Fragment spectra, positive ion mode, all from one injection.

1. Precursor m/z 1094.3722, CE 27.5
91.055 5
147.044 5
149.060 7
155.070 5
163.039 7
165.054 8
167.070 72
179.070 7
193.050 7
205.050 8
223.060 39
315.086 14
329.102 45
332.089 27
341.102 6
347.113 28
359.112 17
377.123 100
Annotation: Not annotated.

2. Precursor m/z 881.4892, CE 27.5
69.034 3 C4H5O+
69.071 4 C5H9+
71.050 29 C4H7O+
81.071 9 C6H9+
83.050 4 C5H7O+
85.029 39 C4H5O2+
95.086 4 C7H11+
111.044 10 C6H7O2+
129.055 8 C6H9O3+
131.086 4 C10H11+
133.101 3 C10H13+
139.112 3 C9H15O+
145.101 4 C11H13+
157.101 6 C12H13+
171.117 3 C13H15+
177.128 3 C12H17O+
213.164 15 C16H21+
881.488 100 C46H73O16+ precursor
Annotation: Composition C46H73O16+; not identified further.

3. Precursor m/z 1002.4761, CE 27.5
81.034 2
81.071 3
85.029 100 C4H5O2+
91.039 7 C3H7O3+
97.029 21 C5H5O2+
109.029 11 C6H5O2+
121.102 3
127.039 29 C6H7O3+
145.050 39 C6H9O4+
163.060 7 C6H11O5+
255.211 7 C19H27+
289.092 2
291.233 2
301.216 2
325.113 69 C12H21O10+
337.237 22 C20H33O4+
487.167 8 C18H31O15+
499.289 6 C26H43O9+
Annotation: Ion C44H76NO24+, likely [M+NH4]+ of C44H72O24; structure open.
Ranked candidates for C44H72O24 [M+NH4]+: CC1(C(=O)OC2OC(CO)C(O)C(O)C2O)CCCC2(C)C3CCC4(OC5OC(CO)C(O)C(OC6OC(CO)C(O)C(O)C6O)C5OC5OC(CO)C(O)C(O)C5O)CC3(CCC12)CC4(C)O 18% | something else 82%

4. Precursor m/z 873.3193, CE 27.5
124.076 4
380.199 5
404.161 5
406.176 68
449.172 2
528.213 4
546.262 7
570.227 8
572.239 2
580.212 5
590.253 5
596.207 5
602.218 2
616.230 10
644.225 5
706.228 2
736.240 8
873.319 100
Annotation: Unassigned.

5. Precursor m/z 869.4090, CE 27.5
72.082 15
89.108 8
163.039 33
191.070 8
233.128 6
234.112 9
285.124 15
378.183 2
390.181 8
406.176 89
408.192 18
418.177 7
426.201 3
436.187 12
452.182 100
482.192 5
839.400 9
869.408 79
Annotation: No annotation.

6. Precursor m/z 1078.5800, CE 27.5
81.071 4 C6H9+
83.050 2
85.029 21 C4H5O2+
95.086 2
111.045 5 C6H7O2+
129.055 7 C6H9O3+
131.086 2
139.112 2
157.101 4 C12H13+
211.148 3
213.164 14 C16H21+
251.178 2
427.322 4 C28H43O3+
735.435 3
881.489 100 C46H73O16+
Annotation: Ion C52H88NO22+, likely [M+NH4]+ of C52H84O22; structure open.
Ranked candidates for C52H84O22 [M+NH4]+: COC1C2OC(CCC(C)COC3OC(CO)C(O)C(O)C3O)=C(C)C2C2(C)CCC3C(CC=C4CC(OC5OC(CO)C(OC6OC(C)C(O)C(O)C6O)C(O)C5OC5OC(C)C(O)C(O)C5O)CCC43C)C12 4% | CC(CCC1(O)OC2CC3C4CC=C5CC(OC6OC(CO)C(OC7OC(C)C(O)C(O)C7O)C(O)C6OC67OC(C)C(O)C(O)C6C7O)CCC5(C)C4CCC3(C)C2C1C)COC1OC(CO)C(O)C(O)C1O 3% | COC(CC(C)COC1OC(CO)C(O)C(O)C1O)C1=C(C)C2C(CC3C4CC=C5CC(OC6OC(CO)C(OC7OC(C)C(O)C(O)C7O)C(O)C6OC6OC(C)C(O)C(O)C6O)CCC5(C)C4CCC32C)O1 3% | something else 90%

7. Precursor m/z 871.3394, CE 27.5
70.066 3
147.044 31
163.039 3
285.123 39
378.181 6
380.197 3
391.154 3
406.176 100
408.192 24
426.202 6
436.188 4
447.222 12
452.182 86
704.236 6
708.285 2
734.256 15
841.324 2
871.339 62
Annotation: Not annotated.

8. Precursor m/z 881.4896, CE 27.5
69.034 6 C4H5O+
69.071 5 C5H9+
71.050 31 C4H7O+
81.071 10 C6H9+
83.050 5 C5H7O+
85.029 42 C4H5O2+
95.086 5 C7H11+
111.044 10 C6H7O2+
121.102 3 C9H13+
129.055 9 C6H9O3+
131.086 5 C10H11+
139.112 4 C9H15O+
145.101 4 C11H13+
153.127 4 C10H17O+
157.102 6 C12H13+
171.117 4 C13H15+
213.164 17 C16H21+
881.489 100 C46H73O16+ precursor
Annotation: Composition C46H73O16+; not identified further.

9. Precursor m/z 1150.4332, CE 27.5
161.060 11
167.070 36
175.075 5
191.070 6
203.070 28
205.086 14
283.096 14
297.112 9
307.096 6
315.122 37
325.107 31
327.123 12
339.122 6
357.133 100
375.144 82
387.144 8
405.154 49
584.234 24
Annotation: Unknown.

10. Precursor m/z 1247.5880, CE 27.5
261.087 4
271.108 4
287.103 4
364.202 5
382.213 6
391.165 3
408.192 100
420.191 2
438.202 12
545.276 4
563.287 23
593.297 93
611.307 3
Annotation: Unassigned.

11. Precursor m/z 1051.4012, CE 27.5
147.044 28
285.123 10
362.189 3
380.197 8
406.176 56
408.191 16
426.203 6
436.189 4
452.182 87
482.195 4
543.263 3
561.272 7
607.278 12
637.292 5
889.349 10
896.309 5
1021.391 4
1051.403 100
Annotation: Unknown.

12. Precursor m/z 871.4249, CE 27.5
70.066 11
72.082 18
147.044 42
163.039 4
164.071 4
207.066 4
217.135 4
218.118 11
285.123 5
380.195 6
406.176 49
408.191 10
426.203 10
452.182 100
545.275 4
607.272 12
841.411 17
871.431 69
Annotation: Not annotated.

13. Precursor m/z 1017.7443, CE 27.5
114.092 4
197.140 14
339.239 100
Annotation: Not annotated.

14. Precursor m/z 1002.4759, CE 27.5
81.034 3
85.029 100 C4H5O2+
91.040 6 C3H7O3+
97.029 30 C5H5O2+
99.045 6 C5H7O2+
109.029 10 C6H5O2+
127.039 33 C6H7O3+
145.050 41 C6H9O4+
163.060 14 C6H11O5+
289.092 4 C12H17O8+
325.113 80 C12H21O10+
337.237 6 C20H33O4+
487.165 7 C18H31O15+
1002.468 4 C44H76NO24+ precursor
Annotation: Ion C44H76NO24+, likely [M+NH4]+ of C44H72O24; structure open. Class: Prenol lipids.
Ranked candidates for C44H72O24 [M+NH4]+: CC1(C(=O)OC2OC(CO)C(O)C(O)C2O)CCCC2(C)C3CCC4(OC5OC(CO)C(O)C(OC6OC(CO)C(O)C(O)C6O)C5OC5OC(CO)C(O)C(O)C5O)CC3(CCC12)CC4(C)O 18% | something else 82%

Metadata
Organism listed for the study: Selaginella moellendorffii
Mass spectrometer: Q Exactive
Title: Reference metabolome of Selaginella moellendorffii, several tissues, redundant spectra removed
